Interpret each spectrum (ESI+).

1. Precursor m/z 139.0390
strong (>30%): 83.0490 [C5H7O+ (C2O2 lost)] 111.0440 [C6H7O2+ (CO lost)]
medium (5-30%): 55.0544 [C4H7+ (C3O3 lost)] 65.0386 [C5H5+ (C2H2O3 lost)] 67.0542 [C5H7+ (C2O3 lost)] 139.0390 [C7H7O3+ (precursor)]
weak (<5%): 55.9344 69.0698 79.0540 93.0333 93.0697 97.0646 121.0645
Composition C7H7O3+; not identified further. (p = 1.00). Retention time: 1.5 min.

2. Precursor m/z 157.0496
strong (>30%): 111.0440 [C6H7O2+ (CH2O2 lost)] 139.0388 [C7H7O3+ (H2O lost)]
medium (5-30%): 53.9392 55.0544 [C4H7+ (C3H2O4 lost)] 67.0542 [C5H7+ (C2H2O4 lost)] 69.0698 [C5H9+ (C2O4 lost)] 70.9419 83.0491 [C5H7O+ (C2H2O3 lost)] 97.0283 [C5H5O2+ (C2H4O2 lost)] 97.0647 123.9654 139.0750 144.9660 151.9607
Likely formula C7H8O4 ([M+H]+, ion C7H9O4+). (p = 0.93). Retention time: 1.8 min.

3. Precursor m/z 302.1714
strong (>30%): 86.0600 [C4H8NO+] 86.0964 [C5H12N+] 132.0654 [C5H10NO3+ (C8H14N2O2 lost)] 143.1176 [C7H15N2O+ (C6H9NO4 lost)]
medium (5-30%): 68.0494 [C4H6N+] 70.0652 [C4H8N+] 116.0706 [C5H10NO2+ (C8H14N2O3 lost)] 171.1123 [C8H15N2O2+ (C5H9NO3 lost)]
weak (<5%): 53.0421 106.9352 113.0496 130.0876 149.1148 159.1125 [C7H15N2O2+ (C6H9NO3 lost)]
Likely formula C13H23N3O5 ([M+H]+, ion C13H24N3O5+). Class: Carboxylic acids and derivatives. (p = 0.98). Retention time: 2.9 min.
Structure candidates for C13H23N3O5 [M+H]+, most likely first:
CC(C)CC(NC(=O)CN)C(=O)N1CC(O)CC1C(=O)O (0.27)
CCC(C)C(NC(=O)CN)C(=O)N1CC(O)CC1C(=O)O (in silico) (0.06)
other (0.67)

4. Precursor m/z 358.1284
strong (>30%): 107.0490 [C7H7O+] 358.1278 [C19H20NO6+ (precursor)]
medium (5-30%): 70.0651 [C4H8N+] 136.0396 [C7H6NO2+] 150.0549 [C8H8NO2+] 151.0389 [C8H7O3+] 178.0497 [C9H8NO3+ (C10H12O3 lost)] 179.0335 [C9H7O4+ (C10H13NO2 lost)] 179.0700 [C10H11O3+ (C9H9NO3 lost)] 182.0445 [C8H8NO4+ (C11H12O2 lost)] 196.0612 [C9H10NO4+ (C10H10O2 lost)] 205.0493 [C11H9O4+ (C8H11NO2 lost)] 323.0909 [C19H15O5+ (H2O + NH3 lost)] 340.1163
Precursor ion composition C19H20NO6+; no structure assigned. Retention time: 3.5 min.

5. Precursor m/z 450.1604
strong (>30%): 122.0599 [C7H8NO+] 134.0599 [C8H8NO+] 136.0392 [C7H6NO2+] 150.0549 [C8H8NO2+] 178.0497 [C9H8NO3+] 179.0337 [C9H7O4+] 182.0446 [C8H8NO4+] 196.0604 [C9H10NO4+] 220.0603 [C11H10NO4+] 238.0706 [C11H12NO5+] 400.1230 [C17H22NO10+ (CH6O2 lost)]
medium (5-30%): 106.0650 [C7H8N+] 151.0390 [C8H7O3+] 340.1022 [C15H18NO8+ (C3H10O4 lost)]
Composition C18H28NO12+; not identified further. Class: Carboxylic acids and derivatives. (p = 0.92). Retention time: 3.9 min.

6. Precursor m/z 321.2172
strong (>30%): 84.0807 [C5H10N+] 150.1279 [C10H16N+ (C8H13NO3 lost)] 321.2168 [C18H29N2O3+ (precursor)]
medium (5-30%): 60.0447 [C2H6NO+] 86.0961 [C5H12N+] 120.0809 [C8H10N+] 122.0602 [C7H8NO+ (C11H21NO2 lost)] 126.0909 [C7H12NO+ (C11H17NO2 lost)] 130.0861 [C6H12NO2+ (C12H17NO lost)] 136.0757 [C8H10NO+ (C10H19NO2 lost)]
weak (<5%): 67.0542 [C5H7+] 121.0849 [C5H13O3+] 172.0973 [C8H14NO3+ (C10H15N lost)] 303.1353
Best formula C18H28N2O3 as [M+H]+; not identified further. Retention time: 4.0 min.

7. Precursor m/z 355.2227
strong (>30%): 82.0651 [C5H8N+] 84.0807 [C5H10N+] 355.2229 [C18H31N2O5+ (precursor)]
medium (5-30%): 70.0654 [C4H8N+] 98.0599 [C5H8NO+] 130.0858 [C6H12NO2+] 210.1493 [C12H20NO2+ (C6H11NO3 lost)] 274.1782 291.2082 309.2174 [C17H29N2O3+ (CH2O2 lost)]
weak (<5%): 56.0497 [C3H6N+] 95.0598 208.1329 [C12H18NO2+ (C6H13NO3 lost)] 264.1944
C18H31N2O5+ fits the precursor and fragments; [M+H]+ of C18H30N2O5. Structure not assigned. Retention time: 4.0 min.

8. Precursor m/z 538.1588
strong (>30%): 163.0389 [C9H7O3+] 242.9951 [C9H7O6S+] 405.0476 [C15H17O11S+ (C6H15NO2 lost)]
medium (5-30%): 69.0335 [C4H5O+] 70.0651 84.0805 85.0282 [C4H5O2+] 86.0964 127.0389 [C6H7O3+] 153.0008 [C7H5O2S+] 162.0313 182.9740 199.0054 [C8H7O4S+] 200.9852 [C7H5O5S+]
Likely formula C21H28O13S ([M+NH4]+, ion C21H32NO13S+). Class: Cinnamic acids and derivatives. (p = 0.92). Retention time: 4.2 min.

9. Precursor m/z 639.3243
strong (>30%): 70.0651 [C4H8N+] 86.0964 [C5H12N+] 116.0705 [C5H10NO2+] 120.0807 [C8H10N+] 263.1389 [C14H19N2O3+] 265.1549 [C14H21N2O3+] 295.1653 [C15H23N2O4+] 323.1610 [C16H23N2O5+] 470.2265 [C22H34N2O9+•]
medium (5-30%): 152.0705 [C8H10NO2+] 200.0917 [C9H14NO4+] 221.1286 [C12H17N2O2+] 293.1499 [C15H21N2O4+] 440.2161 [C21H32N2O8+•]
Likely formula C30H46N4O11 ([M+H]+, ion C30H47N4O11+). (p = 0.96). Retention time: 4.2 min.
Structure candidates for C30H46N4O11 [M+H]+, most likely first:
CCC(C)C(NC(=O)C(NCC(=O)C(O)C(O)C(O)CO)C(C)O)C(=O)NC(Cc1ccccc1)C(=O)N1CCCC1C(=O)O (in silico) (0.22)
other (0.78)

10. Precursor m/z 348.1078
strong (>30%): 121.0286 [C7H5O2+] 227.0701 [C14H11O3+ (C3H7NO4 lost)] 255.0648 [C15H11O4+ (C2H7NO3 lost)] 272.0919 [C15H14NO4+ (C2H4O3 lost)] 299.0542 [C16H11O6+ (CH7NO lost)] 348.1071 [C17H18NO7+ (precursor)]
medium (5-30%): 178.0499 [C9H8NO3+ (C8H10O4 lost)] 179.0332 [C9H7O4+ (C8H11NO3 lost)] 184.0516 [C12H8O2+•] 212.0467 [C13H8O3+•] 257.0436 [C14H9O5+ (C3H9NO2 lost)] 271.0599 [C15H11O5+ (C2H7NO2 lost)] 272.0672 [C15H12O5+•] 287.0909 [C16H15O5+ (CH3NO2 lost)]
Composition C17H18NO7+; not identified further. (p = 0.97). Retention time: 4.2 min.

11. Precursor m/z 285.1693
strong (>30%): 69.0699 [C5H9+] 107.0854 [C8H11+ (C7H14O5 lost)] 115.0751 [C6H11O2+ (C9H14O3 lost)] 119.0855 [C9H11+ (C6H14O5 lost)] 159.1167 [C12H15+ (C3H10O5 lost)] 203.1430 [C14H19O+ (CH6O4 lost)] 221.1528 [C14H21O2+ (CH2O2 + H2O lost)]
medium (5-30%): 70.0651 73.0647 [C4H9O+] 97.0648 [C6H9O+ (C9H16O4 lost)] 105.0699 [C8H9+ (C7H16O5 lost)] 121.1012 [C9H13+ (C6H12O5 lost)] 161.1324 [C12H17+ (C3H8O5 lost)] 163.1112 [C11H15O+ (C4H10O4 lost)]
Level 4: C15H25O5+. Retention time: 4.2 min.

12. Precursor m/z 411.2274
strong (>30%): 180.1018 [C10H14NO2+]
medium (5-30%): 107.0490 [C7H7O+] 108.0807 [C7H10N+] 120.0808 [C8H10N+] 138.0913 [C8H12NO+] 168.1018 [C9H14NO2+] 274.1435 [C16H20NO3+ (C8H11NO lost)] 305.1860 [C17H25N2O3+ (C7H6O lost)] 411.2263 [C24H31N2O4+ (precursor)]
weak (<5%): 79.0540 121.0884 123.0672 162.0910 214.1224
Likely formula C24H30N2O4 ([M+H]+, ion C24H31N2O4+). (p = 0.89). Retention time: 4.3 min.

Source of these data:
Sample origin: Mus musculus
Mass spectrometer: Q Exactive
Material: feces
Genotype: heterozygous Baat knockout
Extract: 70% methanol
Title: BAAT knockout mouse metabolome
Accession: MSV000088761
